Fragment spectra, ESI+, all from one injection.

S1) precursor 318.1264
strong (>30%): 171.1041 203.0940 318.1268 [C16H20N3O2S+ precursor]
medium (5-30%): 157.0886 160.0759 [C10H10NO+ (C6H10N2OS lost)] 170.0964 [C12H12N+ (C4H8N2O2S lost)] 172.0757 [C11H10NO+ (C5H10N2OS lost)] 172.1075 174.0913 303.1029
Which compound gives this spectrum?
Ion C16H20N3O2S+, likely [M+H]+ of C16H19N3O2S; structure open. Likely class: Naphthalenes. Elutes at 1140 s.

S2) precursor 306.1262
strong (>30%): 171.1041 236.0740 306.1273 [C15H20N3O2S+ precursor]
medium (5-30%): 170.0963 [C12H12N+ (C3H8N2O2S lost)] 174.0913 186.1150 203.0939 221.0503 237.0774 291.1041
Identity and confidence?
Ion C15H20N3O2S+, likely [M+H]+ of C15H19N3O2S; structure open. Likely class: Naphthalenes. Elutes at 1032 s.
Candidates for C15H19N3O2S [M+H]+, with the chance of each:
- 0.57 CC(C)=NNS(=O)(=O)c1cccc2c(N(C)C)cccc12
- 0.04 CCC=NNS(=O)(=O)c1cccc2c(N(C)C)cccc12
- 0.39 not listed

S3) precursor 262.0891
strong (>30%): 183.1042 262.0894 [C14H16NO2S+ precursor]
medium (5-30%): 198.0912 [C13H12NO+ (CH4OS lost)] 205.0555 211.0991 212.1067 [C14H14NO+ (H2OS lost)] 213.1146 229.0556 244.0788 [C14H14NOS+ (H2O lost)] 247.0659
Identity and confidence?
Ion C14H16NO2S+, likely [M+H]+ of C14H15NO2S; structure open. Elutes at 1092 s.

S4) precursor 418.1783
strong (>30%): 170.0963 [C12H12N+] 171.1041 174.0913
medium (5-30%): 113.0599 [C6H9O2+] 137.1073 [C8H13N2+] 172.1122 [C12H14N+] 218.0632 234.0581 [C12H12NO2S+ (C9H16N2O2 lost)] 236.0737 372.1737 [C20H26N3O2S+ (CH2O2 lost)]
Annotation?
Ion C21H28N3O4S+, likely [M+H]+ of C21H27N3O4S; structure open. Likely class: Naphthalenes. Elutes at 1096 s.

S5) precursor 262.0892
strong (>30%): 183.1042 262.0894 [C14H16NO2S+ precursor]
medium (5-30%): 198.0913 [C13H12NO+ (CH4OS lost)] 205.0555 212.1069 [C14H14NO+ (H2OS lost)] 213.1147 247.0659
weak (<5%): 182.0963 [C13H12N+ (CH4O2S lost)] 220.0788 [C12H14NOS+ (C2H2O lost)] 230.0629 [C13H12NOS+ (CH4O lost)]
Which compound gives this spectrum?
Ion C14H16NO2S+, likely [M+H]+ of C14H15NO2S; structure open. Elutes at 1145 s.

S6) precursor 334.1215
strong (>30%): 236.0739 277.1004 [C14H17N2O2S+ (C2H3NO lost)]
medium (5-30%): 170.0965 [C12H12N+ (C4H8N2O3S lost)] 171.1041 221.0504 237.0771 262.0768
weak (<5%): 174.0913 203.0942 334.1219 [C16H20N3O3S+ precursor]
Best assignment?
Ion C16H20N3O3S+, likely [M+H]+ of C16H19N3O3S; structure open. Likely class: Naphthalenes. Elutes at 1122 s.

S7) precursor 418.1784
strong (>30%): 170.0964 [C12H12N+] 171.1042 174.0913
medium (5-30%): 107.0857 [C8H11+] 113.0599 [C6H9O2+] 172.1117 [C12H14N+] 202.0860 [C12H12NO2+] 218.0637 [C12H12NOS+] 234.0582 [C12H12NO2S+ (C9H16N2O2 lost)] 236.0737
What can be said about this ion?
Ion C21H28N3O4S+, likely [M+H]+ of C21H27N3O4S; structure open. Likely class: Naphthalenes. Elutes at 1121 s.

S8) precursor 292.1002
strong (>30%): 171.1041 236.0738 277.0762 292.0998 [C15H18NO3S+ precursor]
medium (5-30%): 170.0963 [C12H12N+ (C3H6O3S lost)] 174.0913 203.0939 278.0790
weak (<5%): 221.0505 237.0772
Annotation?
Ion C15H18NO3S+, likely [M+H]+ of C15H17NO3S; structure open. Likely class: Naphthalenes. Elutes at 993 s.

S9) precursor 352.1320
strong (>30%): 171.1042 236.0739 278.0956 [C13H16N3O2S+ (C3H6O2 lost)]
medium (5-30%): 160.0757 [C10H10NO+ (C6H12N2O3S lost)] 170.0963 [C12H12N+ (C4H10N2O4S lost)] 174.0912 202.0685 [C12H12NS+ (C4H10N2O4 lost)] 203.0939 237.0765 279.0982
Annotation?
Ion C16H22N3O4S+, likely [M+H]+ of C16H21N3O4S; structure open. Likely class: Naphthalenes. Elutes at 980 s.

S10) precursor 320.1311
strong (>30%): 236.0738 320.1312 [C17H22NO3S+ precursor]
medium (5-30%): 157.0886 171.1041 172.0755 [C11H10NO+ (C6H12O2S lost)] 218.0631 [C12H12NOS+ (C5H10O2 lost)] 221.0503 237.0771 305.1076
weak (<5%): 219.0709
Annotation?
Ion C17H22NO3S+, likely [M+H]+ of C17H21NO3S; structure open. Likely class: Naphthalenes. Elutes at 1116 s.
Candidates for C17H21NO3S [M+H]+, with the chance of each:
- 0.11 CC(=O)CC(C)S(=O)(=O)c1cccc2c(N(C)C)cccc12 (in silico)
- 0.89 not listed

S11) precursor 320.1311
strong (>30%): 236.0738 320.1312 [C17H22NO3S+ precursor]
medium (5-30%): 157.0886 171.1040 172.0755 [C11H10NO+ (C6H12O2S lost)] 218.0634 [C12H12NOS+ (C5H10O2 lost)] 221.0504 237.0772 244.0789 [C14H14NOS+ (C3H8O2 lost)] 305.1078
What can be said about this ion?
Ion C17H22NO3S+, likely [M+H]+ of C17H21NO3S; structure open. Likely class: Naphthalenes. Elutes at 1075 s.
Candidates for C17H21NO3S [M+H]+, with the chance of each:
- 0.11 CC(=O)CC(C)S(=O)(=O)c1cccc2c(N(C)C)cccc12 (in silico)
- 0.89 not listed

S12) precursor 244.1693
strong (>30%): 185.1200 229.1460 244.1695 [C16H22NO+ precursor]
medium (5-30%): 73.0654 [C4H9O+ (C12H13N lost)] 198.1275 [C14H16N+ (C2H6O lost)]
weak (<5%): 109.0761 172.1120 [C12H14N+ (C4H8O lost)] 186.1235 199.1334 230.1497
Best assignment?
The ion is C16H22NO+. Elutes at 1023 s.

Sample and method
Source given for the study: environmental samples
Method: carbonyl derivatization
Title: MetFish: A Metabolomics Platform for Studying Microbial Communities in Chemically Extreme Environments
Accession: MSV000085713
